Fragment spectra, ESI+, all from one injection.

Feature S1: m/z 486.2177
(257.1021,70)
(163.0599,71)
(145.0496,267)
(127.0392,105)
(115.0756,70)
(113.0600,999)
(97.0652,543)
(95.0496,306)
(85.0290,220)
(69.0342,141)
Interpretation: C19H36NO13+; most likely C19H32O13 as [M+NH4]+. No structure assigned. Class: Organooxygen compounds. Retention time: 5.8 min.
Peaks:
- 257.1021 = C12H17O6+
- 163.0599 = C6H11O5+
- 115.0756 = C6H11O2+
- 113.0600 = C6H9O2+
- 97.0652 = C6H9O+
- 95.0496 = C6H7O+
- 85.0290 = C4H5O2+
- 69.0342 = C4H5O+

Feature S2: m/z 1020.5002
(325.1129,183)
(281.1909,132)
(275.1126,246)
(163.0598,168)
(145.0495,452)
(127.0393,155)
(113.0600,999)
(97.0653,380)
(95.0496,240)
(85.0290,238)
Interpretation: C48H78NO22+; most likely C48H74O22 as [M+NH4]+. No structure assigned. Retention time: 5.5 min.
Peaks:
- 325.1129 = C12H21O10+
- 281.1909 = C20H25O+
- 275.1126 = C12H19O7+
- 163.0598 = C6H11O5+
- 113.0600 = C6H9O2+
- 97.0653 = C6H9O+
- 95.0496 = C6H7O+
- 85.0290 = C4H5O2+
Chance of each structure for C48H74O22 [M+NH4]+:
- COC1CC(OC2CCC3(C)C(CCC45OC46CCC(C4=CC(=O)OC4)C6(C)CCC35)C2)OC(C)C1OC1OC(COC2OC(COC3OC(CO)C(O)C(O)C3O)C(O)C(O)C2O)C(O)C(O)C1O (0.15)
- something else (0.85)

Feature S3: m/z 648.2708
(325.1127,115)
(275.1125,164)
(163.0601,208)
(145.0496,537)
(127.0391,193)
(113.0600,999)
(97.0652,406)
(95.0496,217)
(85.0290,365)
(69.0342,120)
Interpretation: C25H46NO18+; most likely C25H42O18 as [M+NH4]+. No structure assigned. Class: Organooxygen compounds. Retention time: 5.5 min.
Peaks:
- 325.1127 = C12H21O10+
- 275.1125 = C12H19O7+
- 163.0601 = C6H11O5+
- 113.0600 = C6H9O2+
- 97.0652 = C6H9O+
- 95.0496 = C6H7O+
- 85.0290 = C4H5O2+
- 69.0342 = C4H5O+

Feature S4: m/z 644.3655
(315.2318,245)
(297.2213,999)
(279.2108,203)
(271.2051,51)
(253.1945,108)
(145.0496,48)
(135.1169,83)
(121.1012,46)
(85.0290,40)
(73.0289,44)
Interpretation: C32H54NO12+; most likely C32H50O12 as [M+NH4]+. No structure assigned. Class: Steroids and steroid derivatives. Retention time: 5.7 min.
Peaks:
- 315.2318 = C21H31O2+
- 297.2213 = C21H29O+
- 279.2108 = C21H27+
- 271.2051 = C19H27O+
- 253.1945 = C19H25+
- 135.1169 = C10H15+
- 121.1012 = C9H13+
- 73.0289 = C3H5O2+

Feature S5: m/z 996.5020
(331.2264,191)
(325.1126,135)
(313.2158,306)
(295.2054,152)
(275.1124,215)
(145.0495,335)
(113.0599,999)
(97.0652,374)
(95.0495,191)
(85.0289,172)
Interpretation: C46H78NO22+; most likely C46H74O22 as [M+NH4]+. No structure assigned. Retention time: 5.4 min.
Peaks:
- 331.2264 = C21H31O3+
- 325.1126 = C12H21O10+
- 313.2158 = C21H29O2+
- 295.2054 = C21H27O+
- 275.1124 = C12H19O7+
- 113.0599 = C6H9O2+
- 97.0652 = C6H9O+
- 95.0495 = C6H7O+
- 85.0289 = C4H5O2+

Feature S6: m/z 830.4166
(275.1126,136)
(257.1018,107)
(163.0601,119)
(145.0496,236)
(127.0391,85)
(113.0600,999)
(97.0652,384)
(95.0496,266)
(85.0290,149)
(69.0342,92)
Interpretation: Level 3: related to the [M+NH4]+ ion of a known compound, COC1CC(OC2CCC3(C)C(=CCC4C3CCC3(C)C(C5=CC(=O)OC5)CCC43O)C2)OC(C)C1OC1OC(COC2OC(CO)C(O)C(O)C2O)C(O)C(O)C1O, with -C2H4 (-28.0313 Da). That gives C40H60O17 ([M+NH4]+). Treat the relationship as a lead only. Retention time: 5.8 min.
Peaks:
- 275.1126 = C12H19O7+
- 257.1018 = C12H17O6+
- 163.0601 = C6H11O5+
- 113.0600 = C6H9O2+
- 97.0652 = C6H9O+
- 95.0496 = C6H7O+
- 85.0290 = C4H5O2+
- 69.0342 = C4H5O+

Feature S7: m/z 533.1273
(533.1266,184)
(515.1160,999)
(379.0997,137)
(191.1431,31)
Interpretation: C23H26NaO13+; most likely C23H26O13 as [M+Na]+. No structure assigned. Retention time: 5.3 min.
Peaks:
- 533.1266 = precursor
- 515.1160 = C23H24NaO12+
- 379.0997 = C16H20NaO9+

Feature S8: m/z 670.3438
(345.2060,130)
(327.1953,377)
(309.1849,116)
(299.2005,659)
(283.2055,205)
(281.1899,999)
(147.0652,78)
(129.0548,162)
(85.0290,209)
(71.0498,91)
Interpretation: C33H52NO13+; most likely C33H48O13 as [M+NH4]+. No structure assigned. Class: Steroids and steroid derivatives. Retention time: 5.3 min.
Peaks:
- 345.2060 = C21H29O4+
- 327.1953 = C21H27O3+
- 309.1849 = C21H25O2+
- 299.2005 = C20H27O2+
- 283.2055 = C20H27O+
- 281.1899 = C20H25O+
- 147.0652 = C6H11O4+
- 129.0548 = C6H9O3+
- 85.0290 = C4H5O2+
- 71.0498 = C4H7O+

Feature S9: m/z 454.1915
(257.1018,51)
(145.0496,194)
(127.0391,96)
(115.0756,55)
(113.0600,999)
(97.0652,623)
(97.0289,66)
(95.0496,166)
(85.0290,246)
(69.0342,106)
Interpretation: Level 3: related to the [M+NH4]+ ion of Orcinol gentiobioside, Cc1cc(O)cc(OC2OC(COC3OC(CO)C(O)C(O)C3O)C(O)C(O)C2O)c1, with -C (-12.0000 Da). Ion C18H32NO12+, neutral C18H28O12. Treat the relationship as a lead only. Retention time: 5.8 min.
Peaks:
- 113.0600 = C6H9O2+
- 97.0289 = C5H5O2+
- 95.0496 = C6H7O+
- 85.0290 = C4H5O2+
- 69.0342 = C4H5O+

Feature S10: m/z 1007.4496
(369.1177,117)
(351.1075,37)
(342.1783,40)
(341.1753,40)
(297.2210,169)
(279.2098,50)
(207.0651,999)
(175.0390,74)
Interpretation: Composition C50H71O21+; not identified further. Retention time: 5.6 min.
Peaks:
- 369.1177 = C17H21O9+
- 297.2210 = C21H29O+
- 279.2098 = C21H27+
- 207.0651 = C11H11O4+
- 175.0390 = C10H7O3+

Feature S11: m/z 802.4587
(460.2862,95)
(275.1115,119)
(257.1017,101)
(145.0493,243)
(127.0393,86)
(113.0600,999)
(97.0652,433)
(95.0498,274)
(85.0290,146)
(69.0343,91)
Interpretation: C40H68NO15+; most likely C40H64O15 as [M+NH4]+. No structure assigned. Class: Steroids and steroid derivatives. Retention time: 5.8 min.
Peaks:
- 275.1115 = C12H19O7+
- 257.1017 = C12H17O6+
- 113.0600 = C6H9O2+
- 97.0652 = C6H9O+
- 95.0498 = C6H7O+
- 85.0290 = C4H5O2+
- 69.0343 = C4H5O+

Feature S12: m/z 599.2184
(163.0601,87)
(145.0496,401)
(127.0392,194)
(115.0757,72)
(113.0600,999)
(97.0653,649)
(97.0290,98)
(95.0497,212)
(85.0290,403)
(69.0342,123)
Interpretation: Composition C24H39O17+; not identified further. Retention time: 5.5 min.
Peaks:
- 163.0601 = C6H11O5+
- 115.0757 = C6H11O2+
- 113.0600 = C6H9O2+
- 97.0653 = C6H9O+
- 97.0290 = C5H5O2+
- 95.0497 = C6H7O+
- 85.0290 = C4H5O2+
- 69.0342 = C4H5O+

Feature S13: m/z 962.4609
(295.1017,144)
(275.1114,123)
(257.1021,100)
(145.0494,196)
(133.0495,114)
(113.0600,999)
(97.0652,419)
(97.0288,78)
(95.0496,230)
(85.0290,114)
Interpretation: C45H72NO21+; most likely C45H68O21 as [M+NH4]+. No structure assigned. Retention time: 5.7 min.
Peaks:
- 295.1017 = C11H19O9+
- 275.1114 = C12H19O7+
- 257.1021 = C12H17O6+
- 133.0495 = C5H9O4+
- 113.0600 = C6H9O2+
- 97.0652 = C6H9O+
- 97.0288 = C5H5O2+
- 95.0496 = C6H7O+
- 85.0290 = C4H5O2+

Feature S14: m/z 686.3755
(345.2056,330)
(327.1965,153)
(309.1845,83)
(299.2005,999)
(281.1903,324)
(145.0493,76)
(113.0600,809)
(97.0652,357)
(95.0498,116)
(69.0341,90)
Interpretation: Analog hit: Strophanthin K | COC1CC(OC2CCC3(C=O)C4CCC5(C)C(C6=CC(=O)OC6)CCC5(O)C4CCC3(O)C2)OC(C)C1OC1OC(CO)C(O)C(O)C1O | [M+NH4]+ | delta -42.0106 | -C2H2O. Likely C34H52O13, observed as [M+NH4]+. The link is tentative. Retention time: 5.6 min.
Peaks:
- 345.2056 = C21H29O4+
- 327.1965 = C21H27O3+
- 309.1845 = C21H25O2+
- 299.2005 = C20H27O2+
- 281.1903 = C20H25O+
- 113.0600 = C6H9O2+
- 97.0652 = C6H9O+
- 95.0498 = C6H7O+
- 69.0341 = C4H5O+

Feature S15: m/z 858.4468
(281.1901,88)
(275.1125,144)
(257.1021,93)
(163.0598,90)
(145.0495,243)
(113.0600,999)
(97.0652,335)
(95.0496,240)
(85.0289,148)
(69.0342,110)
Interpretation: C42H68NO17+; most likely C42H64O17 as [M+NH4]+. No structure assigned. Class: Steroids and steroid derivatives. Retention time: 5.8 min.
Peaks:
- 281.1901 = C20H25O+
- 275.1125 = C12H19O7+
- 257.1021 = C12H17O6+
- 163.0598 = C6H11O5+
- 113.0600 = C6H9O2+
- 97.0652 = C6H9O+
- 95.0496 = C6H7O+
- 85.0289 = C4H5O2+
- 69.0342 = C4H5O+

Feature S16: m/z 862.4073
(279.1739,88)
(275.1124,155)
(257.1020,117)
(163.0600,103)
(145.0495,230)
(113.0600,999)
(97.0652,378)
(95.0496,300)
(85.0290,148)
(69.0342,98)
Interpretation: C40H64NO19+; most likely C40H60O19 as [M+NH4]+. No structure assigned. Retention time: 5.3 min.
Peaks:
- 279.1739 = C20H23O+
- 275.1124 = C12H19O7+
- 257.1020 = C12H17O6+
- 163.0600 = C6H11O5+
- 113.0600 = C6H9O2+
- 97.0652 = C6H9O+
- 95.0496 = C6H7O+
- 85.0290 = C4H5O2+
- 69.0342 = C4H5O+

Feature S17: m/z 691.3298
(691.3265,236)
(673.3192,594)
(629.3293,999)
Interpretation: C34H52NaO13+; most likely C34H52O13 as [M+Na]+. No structure assigned. Another ion of the same compound would help confirm this. Retention time: 5.6 min.
Peaks:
- 691.3265 = precursor
- 673.3192 = C34H50NaO12+
- 629.3293 = C33H50NaO10+

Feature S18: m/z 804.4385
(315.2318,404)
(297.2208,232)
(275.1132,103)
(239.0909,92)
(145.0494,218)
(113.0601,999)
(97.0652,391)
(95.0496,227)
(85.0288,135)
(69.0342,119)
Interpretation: C39H66NO16+; most likely C39H62O16 as [M+NH4]+. No structure assigned. Class: Steroids and steroid derivatives. Retention time: 5.7 min.
Peaks:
- 315.2318 = C21H31O2+
- 297.2208 = C21H29O+
- 275.1132 = C12H19O7+
- 239.0909 = C12H15O5+
- 113.0601 = C6H9O2+
- 97.0652 = C6H9O+
- 95.0496 = C6H7O+
- 85.0288 = C4H5O2+
- 69.0342 = C4H5O+

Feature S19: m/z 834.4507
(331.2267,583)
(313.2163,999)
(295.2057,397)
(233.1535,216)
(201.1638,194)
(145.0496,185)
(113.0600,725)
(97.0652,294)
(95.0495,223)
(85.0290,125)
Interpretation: C40H68NO17+; most likely C40H64O17 as [M+NH4]+. No structure assigned. Class: Steroids and steroid derivatives. Retention time: 5.6 min.
Peaks:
- 331.2267 = C21H31O3+
- 313.2163 = C21H29O2+
- 295.2057 = C21H27O+
- 233.1535 = C15H21O2+
- 201.1638 = C15H21+
- 113.0600 = C6H9O2+
- 97.0652 = C6H9O+
- 95.0495 = C6H7O+
- 85.0290 = C4H5O2+
Chance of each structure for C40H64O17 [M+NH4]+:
- COC1CC(OC2CCC3(C)C(=CCC4C3CCC3(C)C(C(=O)CO)CCC43O)C2)OC(C)C1OC1OC(COC2OC(CO)C(O)C(O)C2O)C(O)C(O)C1O (in silico) (0.09)
- COC1CC(OC2CCC3(C)C(=CCC4C3CCC3(C)C(O)(C(C)=O)CCC43O)C2)OC(C)C1OC1OC(COC2OC(CO)C(O)C(O)C2O)C(O)C(O)C1O (in silico) (0.03)
- something else (0.88)

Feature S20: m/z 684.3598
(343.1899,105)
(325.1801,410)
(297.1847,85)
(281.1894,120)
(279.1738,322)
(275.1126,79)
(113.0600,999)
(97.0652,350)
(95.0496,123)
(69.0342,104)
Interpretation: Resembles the [M+NH4]+ spectrum of Strophanthin K (COC1CC(OC2CCC3(C=O)C4CCC5(C)C(C6=CC(=O)OC6)CCC5(O)C4CCC3(O)C2)OC(C)C1OC1OC(CO)C(O)C(O)C1O, m/z 728.3852); the precursor differs by -C2H4O. Likely C34H50O13, observed as [M+NH4]+. Treat the relationship as a lead only. Retention time: 5.6 min.
Peaks:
- 343.1899 = C21H27O4+
- 325.1801 = C21H25O3+
- 297.1847 = C20H25O2+
- 279.1738 = C20H23O+
- 275.1126 = C12H19O7+
- 113.0600 = C6H9O2+
- 97.0652 = C6H9O+
- 95.0496 = C6H7O+
- 69.0342 = C4H5O+

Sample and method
Organism: Huernia zebrina
MS platform: Orbitrap Fusion
Study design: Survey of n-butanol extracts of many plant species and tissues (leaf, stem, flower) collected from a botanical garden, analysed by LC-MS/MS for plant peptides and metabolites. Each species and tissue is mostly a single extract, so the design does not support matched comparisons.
Setting: botanical garden, adult live plants
Material: leaf
Study: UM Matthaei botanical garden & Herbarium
